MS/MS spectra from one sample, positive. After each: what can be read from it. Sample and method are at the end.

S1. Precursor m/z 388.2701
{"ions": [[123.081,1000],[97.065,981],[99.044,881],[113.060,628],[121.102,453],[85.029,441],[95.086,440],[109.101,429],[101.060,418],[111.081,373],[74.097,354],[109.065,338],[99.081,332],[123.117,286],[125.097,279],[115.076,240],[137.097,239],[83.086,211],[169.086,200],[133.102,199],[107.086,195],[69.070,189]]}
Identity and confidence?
The ion is C20H38NO6+. (p = 0.93). Eluted at 247 s.
Annotated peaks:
  m/z 69.070 C5H9+
  m/z 83.086 C6H11+
  m/z 85.029 C4H5O2+
  m/z 95.086 C7H11+
  m/z 97.065 C6H9O+
  m/z 99.044 C5H7O2+
  m/z 99.081 C6H11O+
  m/z 101.060 C5H9O2+
  m/z 107.086 C8H11+
  m/z 109.065 C7H9O+
  m/z 109.101 C8H13+
  m/z 111.081 C7H11O+
  m/z 113.060 C6H9O2+
  m/z 115.076 C6H11O2+
  m/z 123.117 C9H15+
  m/z 125.097 C8H13O+
  m/z 133.102 C10H13+
  m/z 137.097 C9H13O+
  m/z 169.086 C9H13O3+

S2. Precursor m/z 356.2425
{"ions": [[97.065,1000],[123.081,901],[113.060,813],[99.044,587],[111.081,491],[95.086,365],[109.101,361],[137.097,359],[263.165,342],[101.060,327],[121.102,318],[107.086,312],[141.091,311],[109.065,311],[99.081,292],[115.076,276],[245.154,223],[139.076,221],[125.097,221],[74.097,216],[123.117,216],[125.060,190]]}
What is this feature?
The ion is C19H34NO5+. (p = 1.00). Eluted at 246 s.
Annotated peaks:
  m/z 95.086 C7H11+
  m/z 97.065 C6H9O+
  m/z 99.044 C5H7O2+
  m/z 99.081 C6H11O+
  m/z 101.060 C5H9O2+
  m/z 107.086 C8H11+
  m/z 109.065 C7H9O+
  m/z 109.101 C8H13+
  m/z 111.081 C7H11O+
  m/z 113.060 C6H9O2+
  m/z 115.076 C6H11O2+
  m/z 123.117 C9H15+
  m/z 125.060 C7H9O2+
  m/z 125.097 C8H13O+
  m/z 137.097 C9H13O+
  m/z 139.076 C8H11O2+
  m/z 141.091 C8H13O2+
  m/z 245.154 C16H21O2+
  m/z 263.165 C16H23O3+ loss of C3H11NO2

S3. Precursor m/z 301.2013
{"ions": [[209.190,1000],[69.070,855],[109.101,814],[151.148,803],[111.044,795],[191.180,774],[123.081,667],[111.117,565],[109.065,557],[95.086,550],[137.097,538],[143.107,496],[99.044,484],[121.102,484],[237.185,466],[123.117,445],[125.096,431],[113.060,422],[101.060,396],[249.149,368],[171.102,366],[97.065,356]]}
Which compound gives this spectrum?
Likely formula C16H28O5 ([M+H]+, ion C16H29O5+). (p = 0.86). Eluted at 245 s.
Annotated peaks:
  m/z 69.070 C5H9+
  m/z 95.086 C7H11+
  m/z 97.065 C6H9O+
  m/z 99.044 C5H7O2+
  m/z 101.060 C5H9O2+
  m/z 109.065 C7H9O+
  m/z 109.101 C8H13+
  m/z 111.044 C6H7O2+
  m/z 111.117 C8H15+
  m/z 113.060 C6H9O2+
  m/z 123.117 C9H15+
  m/z 125.096 C8H13O+
  m/z 137.097 C9H13O+
  m/z 143.107 C8H15O2+
  m/z 151.148 C11H19+
  m/z 171.102 C9H15O3+
  m/z 191.180 C14H23+
  m/z 209.190 C14H25O+ loss of C2H4O4
  m/z 237.185 C15H25O2+ loss of CH2O2 + H2O
  m/z 249.149 C15H21O3+ loss of CH8O2

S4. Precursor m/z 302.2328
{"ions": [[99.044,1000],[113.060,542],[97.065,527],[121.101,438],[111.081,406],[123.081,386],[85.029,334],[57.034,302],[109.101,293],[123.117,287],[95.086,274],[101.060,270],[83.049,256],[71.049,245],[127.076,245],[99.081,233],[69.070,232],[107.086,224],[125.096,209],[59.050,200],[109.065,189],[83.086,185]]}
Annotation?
Best ion formula, uncertain: C16H32NO4+. (p = 0.79). Eluted at 242 s.
Annotated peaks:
  m/z 57.034 C3H5O+
  m/z 59.050 C3H7O+
  m/z 69.070 C5H9+
  m/z 71.049 C4H7O+
  m/z 83.049 C5H7O+
  m/z 83.086 C6H11+
  m/z 85.029 C4H5O2+
  m/z 95.086 C7H11+
  m/z 97.065 C6H9O+
  m/z 99.044 C5H7O2+
  m/z 99.081 C6H11O+
  m/z 101.060 C5H9O2+
  m/z 107.086 C8H11+
  m/z 109.065 C7H9O+
  m/z 109.101 C8H13+
  m/z 111.081 C7H11O+
  m/z 113.060 C6H9O2+
  m/z 123.117 C9H15+
  m/z 125.096 C8H13O+
  m/z 127.076 C7H11O2+

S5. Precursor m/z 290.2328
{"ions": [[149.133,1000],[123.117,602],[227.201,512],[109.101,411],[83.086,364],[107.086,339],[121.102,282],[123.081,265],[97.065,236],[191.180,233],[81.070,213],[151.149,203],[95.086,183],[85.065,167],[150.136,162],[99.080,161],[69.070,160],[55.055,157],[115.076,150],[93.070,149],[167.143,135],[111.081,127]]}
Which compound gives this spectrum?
Likely formula C15H28O4 ([M+NH4]+, ion C15H32NO4+). (p = 0.91). Eluted at 251 s.
Annotated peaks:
  m/z 55.055 C4H7+
  m/z 69.070 C5H9+
  m/z 81.070 C6H9+
  m/z 83.086 C6H11+
  m/z 85.065 C5H9O+
  m/z 93.070 C7H9+
  m/z 95.086 C7H11+
  m/z 97.065 C6H9O+
  m/z 99.080 C6H11O+
  m/z 107.086 C8H11+
  m/z 109.101 C8H13+
  m/z 111.081 C7H11O+
  m/z 115.076 C6H11O2+
  m/z 123.117 C9H15+
  m/z 149.133 C11H17+
  m/z 151.149 C11H19+
  m/z 191.180 C14H23+ loss of CH9NO4
  m/z 227.201 C14H27O2+ loss of CH5NO2

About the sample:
Organism: Mus musculus
Acquired on: Q Exactive
Study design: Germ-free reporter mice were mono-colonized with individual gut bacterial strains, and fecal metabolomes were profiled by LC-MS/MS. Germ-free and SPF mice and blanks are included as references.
Sample: treatment: mono-colonized with Paraprevotella clara; material: feces
Project: Mono-Colonized GF Reporter Mice
